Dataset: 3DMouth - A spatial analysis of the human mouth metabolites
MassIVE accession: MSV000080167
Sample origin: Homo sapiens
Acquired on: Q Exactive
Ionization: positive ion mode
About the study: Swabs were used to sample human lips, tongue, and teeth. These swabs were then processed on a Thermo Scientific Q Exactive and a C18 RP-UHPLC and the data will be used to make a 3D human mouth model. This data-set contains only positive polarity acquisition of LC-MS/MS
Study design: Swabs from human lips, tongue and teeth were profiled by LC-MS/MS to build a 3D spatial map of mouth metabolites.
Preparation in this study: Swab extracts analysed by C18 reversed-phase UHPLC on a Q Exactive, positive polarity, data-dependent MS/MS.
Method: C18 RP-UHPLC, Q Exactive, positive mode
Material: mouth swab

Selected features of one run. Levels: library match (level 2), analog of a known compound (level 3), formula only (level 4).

{"title": "F1", "prec_mz": 346.2946, "precursor_charge": "1+", "rt_sec": 460, "mz_values": [83.0861, 85.1016, 95.0860, 97.1025, 109.1026, 121.1028, 135.1168, 149.1326, 163.1505, 174.1277, 247.2415, 265.2527, 266.2603, 283.2673], "intensity_values": [42, 41, 50, 30, 35, 33, 41, 42, 32, 56, 76, 100, 31, 63], "ion": ["C6H11+", "C6H13+", "C7H11+", "C7H13+", "C8H13+", "C9H13+", "C10H15+", "C11H17+", "", "C12H16N+", "C18H31+ loss of CH9NO4", "C18H33O+ loss of CH7NO3", "", ""]}
Ion formula C19H40NO4+; adduct and structure open. Class: Fatty Acyls.

{"title": "F2", "prec_mz": 338.3412, "precursor_charge": "1+", "rt_sec": 462, "mz_values": [81.0712, 83.0860, 95.0859, 97.1015, 100.0760, 109.1014, 111.1171, 114.0915, 121.1013, 135.1169, 149.1325, 303.3043, 321.3207, 338.3413], "intensity_values": [44, 70, 50, 65, 24, 31, 33, 23, 30, 41, 22, 37, 38, 100], "ion": ["C6H9+", "C6H11+", "C7H11+", "C7H13+", "C5H10NO+", "C8H13+", "C8H15+", "C6H12NO+", "C9H13+", "C10H15+", "C11H17+", "C22H39+ loss of H2O + NH3", "", "C22H44NO+ precursor"]}
Ion formula C22H44NO+; adduct and structure open. Class: Fatty Acyls.

{"title": "F3", "prec_mz": 239.2366, "precursor_charge": "1+", "rt_sec": 492, "mz_values": [81.0704, 82.0737, 83.0860, 85.1016, 86.1049, 93.0703, 95.0859, 96.0892, 97.1015, 109.1014, 110.1048, 123.1168, 137.1342, 200.2370], "intensity_values": [63, 4, 36, 50, 4, 3, 100, 9, 20, 39, 4, 13, 3, 8], "ion": ["C6H9+", "", "C6H11+", "C6H13+", "", "", "C7H11+", "", "C7H13+", "C8H13+", "", "C9H15+", "", ""]}
Ion formula C16H31O+; adduct and structure open. Class: Fatty Acyls.

{"title": "F4", "prec_mz": 298.3465, "precursor_charge": "1+", "rt_sec": 496, "mz_values": [81.0704, 83.0860, 85.1016, 89.0602, 95.0859, 97.1016, 102.1281, 109.1014, 123.0917, 123.1167, 186.2214, 187.2249, 257.2466, 298.3463], "intensity_values": [2, 2, 2, 1, 2, 2, 2, 1, 1, 1, 21, 3, 3, 100], "ion": ["", "C6H11+", "C6H13+", "", "", "C7H13+", "C6H16N+", "", "", "", "C12H28N+", "", "", "C20H44N+ precursor"]}
Ion formula C20H44N+; adduct and structure open. Class: Organonitrogen compounds.

{"title": "F5", "prec_mz": 359.3152, "precursor_charge": "1+", "rt_sec": 506, "mz_values": [81.0704, 83.0860, 85.1016, 95.0859, 97.1015, 109.1014, 111.1184, 123.1170, 137.1340, 267.2678, 285.2788, 341.2672, 341.3044, 342.3075], "intensity_values": [41, 25, 51, 76, 38, 46, 14, 18, 9, 14, 10, 5, 100, 23], "ion": ["C6H9+", "C6H11+", "C6H13+", "C7H11+", "C7H13+", "C8H13+", "C8H15+", "C9H15+", "C10H17+", "C18H35O+ loss of C3H8O3", "C18H37O2+ loss of C3H6O2", "", "C21H41O3+ loss of H2O", ""]}
Tentative: MG 18:0 (C21H42O4, [M+H]+). Branching and the place of the chain on the backbone are not determined.

{"title": "F6", "prec_mz": 153.1133, "precursor_charge": "1+", "rt_sec": 525, "mz_values": [85.0765, 89.0024, 95.0607, 97.0764, 98.0076, 109.0762, 110.0716, 111.0801, 111.0931, 112.0872, 113.1074, 114.1027, 136.0867, 153.1132], "intensity_values": [13, 17, 15, 10, 11, 16, 23, 19, 56, 90, 27, 28, 24, 100], "ion": ["C4H9N2+ loss of C3H4N2", "", "C5H7N2+ loss of C2H6N2", "C5H9N2+ loss of C2H4N2", "", "C6H9N2+ loss of CH4N2", "C5H8N3+ loss of C2H5N", "", "C6H11N2+ loss of CH2N2", "C5H10N3+ loss of C2H3N", "C6H13N2+ loss of CN2", "C5H12N3+ loss of C2HN", "C7H10N3+ loss of NH3", "C7H13N4+ precursor"]}
Ion formula C7H13N4+; adduct and structure open.

{"title": "F7", "prec_mz": 167.1284, "precursor_charge": "1+", "rt_sec": 535, "mz_values": [83.0608, 84.0812, 85.0765, 97.0763, 98.0716, 109.0762, 110.0718, 111.0918, 122.0713, 124.0870, 125.0822, 126.1025, 150.1024, 167.1289], "intensity_values": [17, 18, 24, 19, 16, 69, 21, 91, 14, 31, 100, 28, 51, 59], "ion": ["C4H7N2+ loss of C4H8N2", "C5H10N+ loss of C3H5N3", "C4H9N2+ loss of C4H6N2", "C5H9N2+ loss of C3H6N2", "C4H8N3+ loss of C4H7N", "C6H9N2+ loss of C2H6N2", "C5H8N3+ loss of C3H7N", "C6H11N2+ loss of C2H4N2", "C6H8N3+ loss of C2H7N", "C6H10N3+ loss of C2H5N", "C5H9N4+ loss of C3H6", "C6H12N3+ loss of C2H3N", "C8H12N3+ loss of NH3", "C8H15N4+ precursor"]}
Ion formula C8H15N4+; adduct and structure open.

{"title": "F8", "prec_mz": 267.2681, "precursor_charge": "1+", "rt_sec": 537, "mz_values": [81.0704, 82.0745, 83.0860, 85.1016, 95.0859, 96.0893, 97.1015, 109.1014, 110.1061, 111.1170, 123.1167, 137.1340, 172.9798, 220.9087], "intensity_values": [59, 6, 34, 54, 100, 8, 32, 42, 5, 13, 15, 5, 4, 5], "ion": ["C6H9+", "", "C6H11+", "C6H13+", "C7H11+", "", "C7H13+", "C8H13+", "", "C8H15+", "C9H15+", "C10H17+", "", ""]}
Ion formula C18H35O+; adduct and structure open. Class: Fatty Acyls.
Ranked candidates for C18H36O2 [M+H-H2O]+: stearic acid, CCCCCCCCCCCCCCCCCC(=O)O: 0.10 | something else: 0.90

{"title": "F9", "prec_mz": 512.5056, "precursor_charge": "1+", "rt_sec": 539, "mz_values": [85.1025, 88.0761, 89.0602, 102.0918, 133.0860, 200.2372, 228.2317, 256.2387, 256.2630, 257.2668, 274.2794, 283.2625, 284.2661, 512.5032], "intensity_values": [6, 10, 11, 9, 6, 19, 7, 6, 92, 17, 6, 78, 22, 100], "ion": ["C6H13+", "C4H10NO+", "", "C5H12NO+", "", "C13H30N+", "C14H30NO+", "", "C16H34NO+", "", "", "C18H35O2+", "", "C32H66NO3+ precursor"]}
Ion formula C32H66NO3+; adduct and structure open.

{"title": "F10", "prec_mz": 177.1129, "precursor_charge": "1+", "rt_sec": 540, "mz_values": [91.0546, 95.0607, 109.0763, 110.0714, 111.0919, 119.0492, 122.0714, 134.0711, 135.0681, 135.0805, 136.0869, 137.0821, 161.0842, 177.1132], "intensity_values": [23, 44, 21, 36, 14, 86, 14, 25, 18, 23, 72, 100, 17, 54], "ion": ["C7H7+ loss of C2H6N4", "C5H7N2+ loss of C4H6N2", "C6H9N2+ loss of C3H4N2", "C5H8N3+ loss of C4H5N", "C6H11N2+ loss of C3H2N2", "", "C6H8N3+ loss of C3H5N", "C7H8N3+ loss of C2H5N", "C6H7N4+ loss of C3H6", "", "C7H10N3+ loss of C2H3N", "C6H9N4+ loss of C3H4", "C8H9N4+ loss of CH4", "C9H13N4+ precursor"]}
Tentative composition C9H13N4+.

{"title": "F11", "prec_mz": 153.1131, "precursor_charge": "1+", "rt_sec": 546, "mz_values": [85.0765, 88.0047, 89.0024, 95.0607, 97.0764, 109.0763, 110.0715, 111.0799, 111.0918, 112.0872, 113.1074, 114.1027, 136.0867, 153.1132], "intensity_values": [15, 8, 14, 22, 9, 15, 26, 18, 48, 94, 12, 20, 25, 100], "ion": ["C4H9N2+ loss of C3H4N2", "", "", "C5H7N2+ loss of C2H6N2", "C5H9N2+ loss of C2H4N2", "C6H9N2+ loss of CH4N2", "C5H8N3+ loss of C2H5N", "", "C6H11N2+ loss of CH2N2", "C5H10N3+ loss of C2H3N", "C6H13N2+ loss of CN2", "C5H12N3+ loss of C2HN", "C7H10N3+ loss of NH3", "C7H13N4+ precursor"]}
Ion formula C7H13N4+; adduct and structure open.

{"title": "F12", "prec_mz": 178.1089, "precursor_charge": "1+", "rt_sec": 553, "mz_values": [95.0607, 96.0560, 97.0764, 109.0764, 110.0715, 111.0918, 112.0872, 119.0493, 136.0869, 137.0820, 138.1024, 161.0821, 162.1046, 178.1103], "intensity_values": [34, 11, 13, 12, 26, 12, 11, 27, 43, 100, 22, 11, 12, 33], "ion": ["C5H7N2+ loss of C3H5N3", "C4H6N3+ loss of C4H6N2", "C5H9N2+ loss of C3H3N3", "C6H9N2+ loss of C2H3N3", "C5H8N3+ loss of C3H4N2", "C6H11N2+ loss of C2HN3", "C5H10N3+ loss of C3H2N2", "", "C7H10N3+ loss of CH2N2", "C6H9N4+ loss of C2H3N", "C7H12N3+ loss of CN2", "C8H9N4+ loss of NH3", "", "C8H12N5+ precursor"]}
Ion formula C8H12N5+; adduct and structure open.

{"title": "F13", "prec_mz": 165.1129, "precursor_charge": "1+", "rt_sec": 555, "mz_values": [83.0609, 97.0764, 98.0716, 107.0606, 109.0762, 111.0919, 115.9642, 122.0714, 123.0917, 124.0870, 125.0822, 148.0867, 150.1024, 165.1133], "intensity_values": [27, 16, 11, 16, 22, 14, 13, 27, 17, 79, 100, 24, 18, 59], "ion": ["C4H7N2+ loss of C4H6N2", "C5H9N2+ loss of C3H4N2", "C4H8N3+ loss of C4H5N", "C6H7N2+ loss of C2H6N2", "C6H9N2+ loss of C2H4N2", "C6H11N2+ loss of C2H2N2", "", "C6H8N3+ loss of C2H5N", "C7H11N2+ loss of CH2N2", "C6H10N3+ loss of C2H3N", "C5H9N4+ loss of C3H4", "C8H10N3+ loss of NH3", "", "C8H13N4+ precursor"]}
Ion formula C8H13N4+; adduct and structure open.

{"title": "F14", "prec_mz": 204.1244, "precursor_charge": "1+", "rt_sec": 555, "mz_values": [95.0607, 110.0718, 113.9639, 122.0714, 124.0869, 131.9743, 136.0868, 149.0253, 161.0841, 162.1045, 163.0974, 164.0951, 187.0979, 204.1241], "intensity_values": [38, 37, 96, 71, 33, 59, 45, 55, 38, 43, 100, 68, 33, 100], "ion": ["C5H7N2+", "C5H8N3+ loss of C5H6N2", "", "C6H8N3+ loss of C4H6N2", "C6H10N3+ loss of C4H4N2", "", "C7H10N3+ loss of C3H4N2", "", "C8H9N4+ loss of C2H5N", "C9H12N3+ loss of CH2N2", "C8H11N4+ loss of C2H3N", "C7H10N5+ loss of C3H4", "C10H11N4+ loss of NH3", "C10H14N5+ precursor"]}
Ion formula C10H14N5+; adduct and structure open. This ion alone may not settle the call.

{"title": "F15", "prec_mz": 192.1249, "precursor_charge": "1+", "rt_sec": 557, "mz_values": [109.0762, 110.0716, 111.0798, 111.0932, 112.0872, 134.0714, 135.0441, 136.0867, 149.0840, 150.1045, 151.0976, 153.1135, 175.0980, 192.1241], "intensity_values": [44, 54, 21, 34, 35, 21, 35, 32, 38, 41, 68, 21, 26, 100], "ion": ["C6H9N2+ loss of C3H5N3", "C5H8N3+ loss of C4H6N2", "", "C6H11N2+ loss of C3H3N3", "C5H10N3+ loss of C4H4N2", "C7H8N3+ loss of C2H6N2", "", "C7H10N3+ loss of C2H4N2", "C7H9N4+ loss of C2H5N", "C8H12N3+ loss of CH2N2", "C7H11N4+ loss of C2H3N", "C7H13N4+ loss of C2HN", "C9H11N4+ loss of NH3", "C9H14N5+ precursor"]}
Ion formula C9H14N5+; adduct and structure open.

{"title": "F16", "prec_mz": 244.2271, "precursor_charge": "1+", "rt_sec": 558, "mz_values": [83.0860, 110.0715, 114.0914, 114.1279, 128.1434, 136.0866, 158.1174, 158.1900, 159.1933, 187.2250, 198.2213, 199.2246, 202.1089, 244.2267], "intensity_values": [6, 3, 12, 5, 10, 3, 3, 3, 3, 7, 76, 13, 3, 100], "ion": ["C6H11+", "", "C6H12NO+", "C7H16N+", "C8H18N+", "", "", "", "", "", "C13H28N+ loss of CH2O2", "", "", "C14H30NO2+ precursor"]}
Likely formula C14H29NO2 ([M+H]+, ion C14H30NO2+). Class: Carboxylic acids and derivatives.
Ranked candidates for C14H29NO2 [M+H]+: CCCCCCCCNC(C(=O)O)C(C)CC: 0.09 | CCCCCCNC(CCCCCC)C(=O)O (in silico): 0.03 | something else: 0.88

{"title": "F17", "prec_mz": 167.1283, "precursor_charge": "1+", "rt_sec": 561, "mz_values": [83.0609, 84.0813, 85.0765, 97.0764, 98.0716, 109.0762, 110.0718, 111.0919, 124.0869, 125.0822, 126.0861, 126.1025, 150.1024, 167.1289], "intensity_values": [6, 6, 8, 7, 6, 20, 7, 22, 13, 100, 6, 9, 17, 22], "ion": ["C4H7N2+ loss of C4H8N2", "C5H10N+ loss of C3H5N3", "C4H9N2+ loss of C4H6N2", "C5H9N2+ loss of C3H6N2", "C4H8N3+ loss of C4H7N", "C6H9N2+ loss of C2H6N2", "C5H8N3+ loss of C3H7N", "C6H11N2+ loss of C2H4N2", "C6H10N3+ loss of C2H5N", "C5H9N4+ loss of C3H6", "", "C6H12N3+ loss of C2H3N", "C8H12N3+ loss of NH3", "C8H15N4+ precursor"]}
Likely formula C8H14N4 ([M+H]+, ion C8H15N4+).

{"title": "F18", "prec_mz": 167.0927, "precursor_charge": "1+", "rt_sec": 568, "mz_values": [83.0609, 85.0765, 97.0763, 98.0716, 109.0762, 111.0919, 122.0713, 124.0870, 125.0822, 125.1068, 126.0856, 126.1024, 150.1024, 167.0923], "intensity_values": [5, 6, 5, 5, 16, 14, 5, 16, 100, 4, 6, 7, 13, 15], "ion": ["C4H7N2+ loss of C3H4N2O", "C4H9N2+ loss of C3H2N2O", "C5H9N2+ loss of C2H2N2O", "C4H8N3+ loss of C3H3NO", "C6H9N2+ loss of CH2N2O", "C6H11N2+ loss of CN2O", "C6H8N3+ loss of CH3NO", "C6H10N3+ loss of HNCO", "C5H9N4+ loss of C2H2O", "", "", "", "", "C7H11N4O+ precursor"]}
Likely formula C7H10N4O ([M+H]+, ion C7H11N4O+). Class: Organonitrogen compounds.
Ranked candidates for C7H10N4O [M+H]+: CC(=O)Nc1nc(C)nc(C)n1 (in silico): 0.06 | CC(=O)Nc1nnc(C)c(C)n1 (in silico): 0.05 | N-[6-(methylamino)pyrimidin-4-yl]acetamide, CNc1cc(NC(C)=O)ncn1: 0.04 | something else: 0.85

{"title": "F19", "prec_mz": 663.4532, "precursor_charge": "1+", "rt_sec": 576, "mz_values": [327.0772, 328.0811, 383.1400, 384.1435, 439.2026, 440.2057, 495.2651, 496.2685, 497.2716, 551.3276, 552.3310, 607.3901, 608.3937, 663.4512], "intensity_values": [25, 5, 43, 11, 60, 19, 100, 37, 4, 54, 25, 31, 17, 7], "ion": ["C18H16O4P+", "", "C22H24O4P+", "", "C26H32O4P+", "", "C30H40O4P+", "", "", "C34H48O4P+", "", "C38H56O4P+ loss of C4H8", "", "C42H64O4P+ precursor"]}
Neutral formula C42H63O4P ([M+H]+); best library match Tris(2,4-di-tert-butylphenyl)phosphate, SMILES CC(C)(C)c1ccc(OP(=O)(Oc2ccc(C(C)(C)C)cc2C(C)(C)C)Oc2ccc(C(C)(C)C)cc2C(C)(C)C)c(C(C)(C)C)c1.

{"title": "F20", "prec_mz": 192.1245, "precursor_charge": "1+", "rt_sec": 577, "mz_values": [97.0764, 109.0763, 110.0715, 111.0800, 111.0931, 112.0872, 124.0870, 134.0711, 136.0868, 149.0840, 150.1044, 151.0975, 175.0977, 192.1270], "intensity_values": [17, 46, 62, 19, 32, 33, 24, 27, 43, 41, 46, 65, 31, 100], "ion": ["C5H9N2+ loss of C4H5N3", "C6H9N2+ loss of C3H5N3", "C5H8N3+ loss of C4H6N2", "", "C6H11N2+ loss of C3H3N3", "C5H10N3+ loss of C4H4N2", "C6H10N3+ loss of C3H4N2", "C7H8N3+ loss of C2H6N2", "C7H10N3+ loss of C2H4N2", "C7H9N4+ loss of C2H5N", "C8H12N3+ loss of CH2N2", "C7H11N4+ loss of C2H3N", "C9H11N4+ loss of NH3", "C9H14N5+ precursor"]}
Ion formula C9H14N5+; adduct and structure open.

{"title": "F21", "prec_mz": 457.3419, "precursor_charge": "1+", "rt_sec": 581, "mz_values": [119.0868, 120.9662, 233.0910, 234.0980, 251.1035, 345.2160, 346.2191, 457.3414], "intensity_values": [4, 100, 62, 4, 3, 53, 12, 57], "ion": ["", "", "C8H19NaO4P+", "", "", "C16H35NaO4P+", "", "C24H51NaO4P+ precursor"]}
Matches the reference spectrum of Tris(2-ethylhexyl)phosphate. Formula C24H51O4P, ion [M+Na]+, structure CCCCC(CC)COP(=O)(OCC(CC)CCCC)OCC(CC)CCCC. Stereochemistry is not determined.

{"title": "F22", "prec_mz": 194.1408, "precursor_charge": "1+", "rt_sec": 584, "mz_values": [85.0765, 97.0763, 109.0763, 110.0715, 111.0919, 112.0872, 136.0868, 138.1023, 149.0841, 151.0996, 152.1201, 153.1153, 177.1132, 194.1428], "intensity_values": [42, 47, 40, 67, 91, 94, 100, 42, 36, 42, 41, 74, 61, 91], "ion": ["C4H9N2+", "C5H9N2+ loss of C4H7N3", "C6H9N2+ loss of C3H7N3", "C5H8N3+ loss of C4H8N2", "C6H11N2+ loss of C3H5N3", "C5H10N3+ loss of C4H6N2", "C7H10N3+ loss of C2H6N2", "C7H12N3+ loss of C2H4N2", "C7H9N4+ loss of C2H7N", "C7H11N4+ loss of C2H5N", "C8H14N3+ loss of CH2N2", "C7H13N4+ loss of C2H3N", "", "C9H16N5+ precursor"]}
Ion formula C9H16N5+; adduct and structure open.

{"title": "F23", "prec_mz": 200.2374, "precursor_charge": "1+", "rt_sec": 592, "mz_values": [85.1016, 116.1435, 117.1468, 200.2370], "intensity_values": [1, 10, 1, 100], "ion": ["C6H13+", "C7H18N+ loss of C6H12", "", "C13H30N+ precursor"]}
Ion formula C13H30N+; adduct and structure open. Class: Organonitrogen compounds.

{"title": "F24", "prec_mz": 190.1086, "precursor_charge": "1+", "rt_sec": 597, "mz_values": [80.0500, 107.0606, 108.0560, 109.0762, 110.0715, 122.0714, 124.0870, 148.0865, 149.0819, 150.0891, 150.1024, 163.0975, 173.0818, 190.1081], "intensity_values": [17, 19, 17, 16, 23, 17, 18, 29, 100, 17, 14, 15, 13, 43], "ion": ["C5H6N+", "C6H7N2+ loss of C3H5N3", "C5H6N3+ loss of C4H6N2", "C6H9N2+ loss of C3H3N3", "C5H8N3+ loss of C4H4N2", "C6H8N3+ loss of C3H4N2", "C6H10N3+ loss of C3H2N2", "C8H10N3+ loss of CH2N2", "C7H9N4+ loss of C2H3N", "", "C8H12N3+ loss of CN2", "C8H11N4+ loss of HCN", "C9H9N4+ loss of NH3", "C9H12N5+ precursor"]}
Ion formula C9H12N5+; adduct and structure open.

{"title": "F25", "prec_mz": 314.3062, "precursor_charge": "1+", "rt_sec": 600, "mz_values": [89.0612, 97.0773, 103.0768, 109.0767, 110.0723, 112.0883, 133.0869, 136.0885, 138.0567, 138.1032, 184.2084, 268.2995, 269.3031, 314.3050], "intensity_values": [5, 2, 6, 3, 2, 4, 2, 2, 4, 2, 2, 39, 10, 100], "ion": ["", "", "C5H11O2+", "", "", "", "", "", "", "", "C12H26N+", "C18H38N+ loss of CH2O2", "", "C19H40NO2+ precursor"]}
Likely formula C19H39NO2 ([M+H]+, ion C19H40NO2+).
Ranked candidates for C19H39NO2 [M+H]+: CCCCCCCCCCCCCNC(C(=O)O)C(C)CC: 0.13 | CCCCCCCCCCCCNC(CCCCC)C(=O)O (in silico): 0.04 | CCCCCCCCCCCC(NCCCCCC)C(=O)O (in silico): 0.04 | 2-(heptadecylamino)acetic acid, CCCCCCCCCCCCCCCCCNCC(=O)O: 0.03 | something else: 0.76

{"title": "F26", "prec_mz": 204.1232, "precursor_charge": "1+", "rt_sec": 607, "mz_values": [95.0608, 97.0763, 109.0763, 110.0715, 122.0714, 124.0870, 136.0867, 137.0819, 161.0820, 162.1046, 163.0997, 164.0950, 187.0977, 204.1238], "intensity_values": [32, 32, 27, 34, 62, 31, 38, 25, 33, 36, 100, 43, 32, 98], "ion": ["C5H7N2+", "C5H9N2+", "C6H9N2+ loss of C4H5N3", "C5H8N3+ loss of C5H6N2", "C6H8N3+ loss of C4H6N2", "C6H10N3+ loss of C4H4N2", "C7H10N3+ loss of C3H4N2", "C6H9N4+ loss of C4H5N", "C8H9N4+ loss of C2H5N", "C9H12N3+ loss of CH2N2", "C8H11N4+ loss of C2H3N", "C7H10N5+ loss of C3H4", "C10H11N4+ loss of NH3", "C10H14N5+ precursor"]}
Ion formula C10H14N5+; adduct and structure open.

{"title": "F27", "prec_mz": 177.1128, "precursor_charge": "1+", "rt_sec": 609, "mz_values": [82.0530, 94.0530, 95.0608, 97.0764, 110.0715, 120.0557, 122.0713, 134.0712, 135.0792, 136.0874, 137.0820, 161.0818, 175.0976, 177.1130], "intensity_values": [33, 16, 49, 12, 29, 13, 15, 57, 100, 50, 86, 17, 15, 54], "ion": ["", "", "C5H7N2+ loss of C4H6N2", "C5H9N2+ loss of C4H4N2", "C5H8N3+ loss of C4H5N", "C6H6N3+ loss of C3H7N", "C6H8N3+ loss of C3H5N", "C7H8N3+ loss of C2H5N", "", "C7H10N3+ loss of C2H3N", "C6H9N4+ loss of C3H4", "C8H9N4+ loss of CH4", "", "C9H13N4+ precursor"]}
Ion formula C9H13N4+; adduct and structure open.

{"title": "F28", "prec_mz": 244.2270, "precursor_charge": "1+", "rt_sec": 613, "mz_values": [83.0868, 114.0915, 114.1279, 122.0713, 128.1434, 159.1937, 161.0819, 163.0997, 187.2250, 198.2213, 199.2245, 202.1086, 204.1242, 244.2267], "intensity_values": [5, 8, 5, 4, 10, 5, 8, 5, 9, 75, 14, 6, 4, 100], "ion": ["C6H11+", "C6H12NO+", "C7H16N+", "", "C8H18N+", "", "", "", "", "C13H28N+ loss of CH2O2", "", "", "", "C14H30NO2+ precursor"]}
Likely formula C14H29NO2 ([M+H]+, ion C14H30NO2+). Class: Carboxylic acids and derivatives.
Ranked candidates for C14H29NO2 [M+H]+: CCCCCCCCNC(C(=O)O)C(C)CC: 0.09 | CCCCCCNC(CCCCCC)C(=O)O (in silico): 0.03 | something else: 0.88

{"title": "F29", "prec_mz": 163.0977, "precursor_charge": "1+", "rt_sec": 620, "mz_values": [81.0452, 82.0530, 83.0609, 95.0608, 97.0764, 121.0761, 122.0714, 123.0666, 123.0790, 124.0868, 136.0868, 140.0817, 148.0865, 163.0976], "intensity_values": [37, 27, 14, 17, 14, 11, 91, 8, 29, 13, 41, 12, 8, 100], "ion": ["C4H5N2+ loss of C4H6N2", "", "C4H7N2+ loss of C4H4N2", "C5H7N2+ loss of C3H4N2", "C5H9N2+ loss of C3H2N2", "C7H9N2+ loss of CH2N2", "C6H8N3+ loss of C2H3N", "C5H7N4+ loss of C3H4", "", "C6H10N3+ loss of C2HN", "C7H10N3+ loss of HCN", "", "", "C8H11N4+ precursor"]}
Ion formula C8H11N4+; adduct and structure open.

{"title": "F30", "prec_mz": 151.0978, "precursor_charge": "1+", "rt_sec": 632, "mz_values": [83.0609, 95.0608, 97.0764, 109.0763, 110.0716, 111.0794, 111.0912, 112.0876, 122.0714, 124.0870, 134.0712, 135.0914, 136.0868, 151.0976], "intensity_values": [16, 14, 11, 26, 73, 100, 20, 29, 10, 21, 16, 9, 14, 92], "ion": ["C4H7N2+ loss of C3H4N2", "C5H7N2+ loss of C2H4N2", "C5H9N2+ loss of C2H2N2", "C6H9N2+ loss of CH2N2", "C5H8N3+ loss of C2H3N", "", "C6H11N2+ loss of CN2", "C5H10N3+ loss of C2HN", "C6H8N3+ loss of CH3N", "C6H10N3+ loss of HCN", "C7H8N3+ loss of NH3", "", "", "C7H11N4+ precursor"]}
Ion formula C7H11N4+; adduct and structure open.

{"title": "F31", "prec_mz": 167.0929, "precursor_charge": "1+", "rt_sec": 635, "mz_values": [97.0764, 98.0716, 109.0763, 110.0717, 111.0919, 112.0873, 122.0714, 124.0870, 125.0822, 125.1066, 126.0860, 126.1023, 150.1024, 167.0924], "intensity_values": [3, 2, 7, 3, 5, 3, 3, 9, 100, 3, 6, 3, 9, 13], "ion": ["", "", "C6H9N2+ loss of CH2N2O", "", "C6H11N2+ loss of CN2O", "", "", "C6H10N3+ loss of HNCO", "C5H9N4+ loss of C2H2O", "", "", "", "", "C7H11N4O+ precursor"]}
Likely formula C7H10N4O ([M+H]+, ion C7H11N4O+). Class: Organonitrogen compounds.
Ranked candidates for C7H10N4O [M+H]+: CC(=O)Nc1nc(C)nc(C)n1 (in silico): 0.06 | CC(=O)Nc1nnc(C)c(C)n1 (in silico): 0.05 | N-[6-(methylamino)pyrimidin-4-yl]acetamide, CNc1cc(NC(C)=O)ncn1: 0.04 | something else: 0.85

{"title": "F32", "prec_mz": 190.1085, "precursor_charge": "1+", "rt_sec": 636, "mz_values": [80.0500, 107.0606, 108.0560, 109.0763, 110.0715, 122.0714, 124.0869, 148.0866, 149.0819, 150.0890, 150.1024, 163.0975, 173.0818, 190.1080], "intensity_values": [17, 20, 17, 13, 20, 17, 17, 32, 100, 16, 13, 14, 13, 42], "ion": ["C5H6N+", "C6H7N2+ loss of C3H5N3", "C5H6N3+ loss of C4H6N2", "C6H9N2+ loss of C3H3N3", "C5H8N3+ loss of C4H4N2", "C6H8N3+ loss of C3H4N2", "C6H10N3+ loss of C3H2N2", "C8H10N3+ loss of CH2N2", "C7H9N4+ loss of C2H3N", "", "C8H12N3+ loss of CN2", "C8H11N4+ loss of HCN", "C9H9N4+ loss of NH3", "C9H12N5+ precursor"]}
Ion formula C9H12N5+; adduct and structure open.

{"title": "F33", "prec_mz": 163.0977, "precursor_charge": "1+", "rt_sec": 641, "mz_values": [81.0452, 82.0530, 83.0609, 95.0608, 97.0764, 121.0635, 121.0761, 122.0714, 123.0790, 124.0868, 136.0868, 140.0817, 148.0865, 163.0976], "intensity_values": [38, 27, 14, 19, 14, 8, 12, 90, 31, 12, 40, 12, 8, 100], "ion": ["C4H5N2+ loss of C4H6N2", "", "C4H7N2+ loss of C4H4N2", "C5H7N2+ loss of C3H4N2", "C5H9N2+ loss of C3H2N2", "", "C7H9N2+ loss of CH2N2", "C6H8N3+ loss of C2H3N", "", "C6H10N3+ loss of C2HN", "C7H10N3+ loss of HCN", "", "", "C8H11N4+ precursor"]}
Ion formula C8H11N4+; adduct and structure open.
